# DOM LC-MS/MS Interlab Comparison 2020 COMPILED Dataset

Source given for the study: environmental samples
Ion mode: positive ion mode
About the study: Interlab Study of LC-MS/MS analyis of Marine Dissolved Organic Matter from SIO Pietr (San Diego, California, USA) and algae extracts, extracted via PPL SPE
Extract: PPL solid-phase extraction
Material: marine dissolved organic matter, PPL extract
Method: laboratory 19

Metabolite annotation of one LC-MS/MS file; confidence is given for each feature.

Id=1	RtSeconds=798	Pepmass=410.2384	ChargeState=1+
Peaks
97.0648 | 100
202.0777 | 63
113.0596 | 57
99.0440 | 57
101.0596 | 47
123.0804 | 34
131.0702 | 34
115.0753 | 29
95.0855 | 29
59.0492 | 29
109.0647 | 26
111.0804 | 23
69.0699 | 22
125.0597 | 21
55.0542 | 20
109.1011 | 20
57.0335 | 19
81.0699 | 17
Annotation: C18H36NO9+; most likely C18H32O9 as [M+NH4]+. No structure assigned. Confidence 0.90.
Peak formulas, by exact mass: 55.0542 C4H7+; 57.0335 C3H5O+; 59.0492 C3H7O+; 69.0699 C5H9+; 81.0699 C6H9+; 95.0855 C7H11+; 97.0648 C6H9O+; 99.0440 C5H7O2+; 101.0596 C5H9O2+; 109.0647 C7H9O+; 109.1011 C8H13+; 111.0804 C7H11O+; 113.0596 C6H9O2+; 115.0753 C6H11O2+; 125.0597 C7H9O2+; 131.0702 C6H11O3+

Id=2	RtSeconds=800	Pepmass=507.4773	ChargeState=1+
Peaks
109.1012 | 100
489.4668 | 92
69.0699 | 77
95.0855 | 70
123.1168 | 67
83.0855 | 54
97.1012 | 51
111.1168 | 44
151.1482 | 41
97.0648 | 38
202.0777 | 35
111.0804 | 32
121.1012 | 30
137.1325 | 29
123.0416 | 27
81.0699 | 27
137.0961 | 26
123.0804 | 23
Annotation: The ion is C33H63O3+. Confidence 0.98.
Peak formulas, by exact mass: 69.0699 C5H9+; 81.0699 C6H9+; 83.0855 C6H11+; 95.0855 C7H11+; 97.0648 C6H9O+; 97.1012 C7H13+; 109.1012 C8H13+; 111.0804 C7H11O+; 111.1168 C8H15+; 123.1168 C9H15+; 137.0961 C9H13O+; 137.1325 C10H17+; 151.1482 C11H19+; 489.4668 C33H61O2+ (H2O lost)

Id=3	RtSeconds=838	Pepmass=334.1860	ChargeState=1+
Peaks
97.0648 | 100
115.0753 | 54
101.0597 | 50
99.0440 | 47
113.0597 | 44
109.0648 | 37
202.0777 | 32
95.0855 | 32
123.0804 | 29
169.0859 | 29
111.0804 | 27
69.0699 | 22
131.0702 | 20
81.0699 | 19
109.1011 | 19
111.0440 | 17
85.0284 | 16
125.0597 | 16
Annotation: C15H28NO7+; most likely C15H24O7 as [M+NH4]+. No structure assigned. Confidence 0.91.
Peak formulas, by exact mass: 69.0699 C5H9+; 81.0699 C6H9+; 85.0284 C4H5O2+; 95.0855 C7H11+; 97.0648 C6H9O+; 99.0440 C5H7O2+; 101.0597 C5H9O2+; 109.0648 C7H9O+; 109.1011 C8H13+; 111.0440 C6H7O2+; 111.0804 C7H11O+; 113.0597 C6H9O2+; 115.0753 C6H11O2+; 125.0597 C7H9O2+; 131.0702 C6H11O3+; 169.0859 C9H13O3+

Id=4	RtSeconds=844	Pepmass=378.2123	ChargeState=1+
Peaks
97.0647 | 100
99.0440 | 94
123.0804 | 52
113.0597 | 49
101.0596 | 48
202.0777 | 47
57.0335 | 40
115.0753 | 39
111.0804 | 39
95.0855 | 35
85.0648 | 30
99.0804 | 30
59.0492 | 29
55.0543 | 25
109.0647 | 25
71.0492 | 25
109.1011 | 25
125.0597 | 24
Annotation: The ion is C17H32NO8+. Confidence 0.91.
Peak formulas, by exact mass: 55.0543 C4H7+; 57.0335 C3H5O+; 59.0492 C3H7O+; 71.0492 C4H7O+; 85.0648 C5H9O+; 95.0855 C7H11+; 97.0647 C6H9O+; 99.0440 C5H7O2+; 99.0804 C6H11O+; 101.0596 C5H9O2+; 109.0647 C7H9O+; 109.1011 C8H13+; 111.0804 C7H11O+; 113.0597 C6H9O2+; 115.0753 C6H11O2+; 125.0597 C7H9O2+
Possible structures for C17H28O8 [M+NH4]+ (probability): 12% C(OCC(COCC1CO1)(COCC1CO1)COCC1CO1)C1CO1; 88% other

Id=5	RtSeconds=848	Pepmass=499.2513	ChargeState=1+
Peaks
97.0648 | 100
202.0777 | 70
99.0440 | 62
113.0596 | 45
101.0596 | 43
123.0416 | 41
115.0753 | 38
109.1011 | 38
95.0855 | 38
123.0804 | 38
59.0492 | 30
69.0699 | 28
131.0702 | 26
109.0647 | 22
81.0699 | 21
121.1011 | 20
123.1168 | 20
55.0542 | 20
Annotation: C23H40NaO10+; most likely C23H40O10 as [M+Na]+. No structure assigned. Confidence 0.94.
Peak formulas, by exact mass: 55.0542 C4H7+; 59.0492 C3H7O+; 69.0699 C5H9+; 81.0699 C6H9+; 95.0855 C7H11+; 97.0648 C6H9O+; 99.0440 C5H7O2+; 101.0596 C5H9O2+; 109.0647 C7H9O+; 109.1011 C8H13+; 113.0596 C6H9O2+; 115.0753 C6H11O2+; 123.0416 C5H8NaO2+; 123.1168 C9H15+; 131.0702 C6H11O3+

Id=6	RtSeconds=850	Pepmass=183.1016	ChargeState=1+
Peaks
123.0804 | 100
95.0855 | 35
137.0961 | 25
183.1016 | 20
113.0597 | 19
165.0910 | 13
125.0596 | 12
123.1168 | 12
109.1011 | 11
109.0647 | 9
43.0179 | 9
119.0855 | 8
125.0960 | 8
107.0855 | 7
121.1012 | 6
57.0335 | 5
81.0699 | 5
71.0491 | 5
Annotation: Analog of Cantharidin (CC12C(=O)OC(=O)C1(C)C1CCC2O1); mass difference -13.9793, +H2 -O. So [M+H]+ of C10H14O3. The formula is firmer than the structure.
Peak formulas, by exact mass: 71.0491 C4H7O+; 81.0699 C6H9+; 95.0855 C7H11+ (C3H4O3 lost); 107.0855 C8H11+ (C2H4O3 lost); 109.0647 C7H9O+ (C3H6O2 lost); 109.1011 C8H13+ (C2H2O3 lost); 119.0855 C9H11+ (CH2O2 + H2O lost); 125.0596 C7H9O2+ (C3H6O lost); 125.0960 C8H13O+ (C2H2O2 lost); 137.0961 C9H13O+ (CH2O2 lost); 165.0910 C10H13O2+ (H2O lost); 183.1016 C10H15O3+ (precursor)
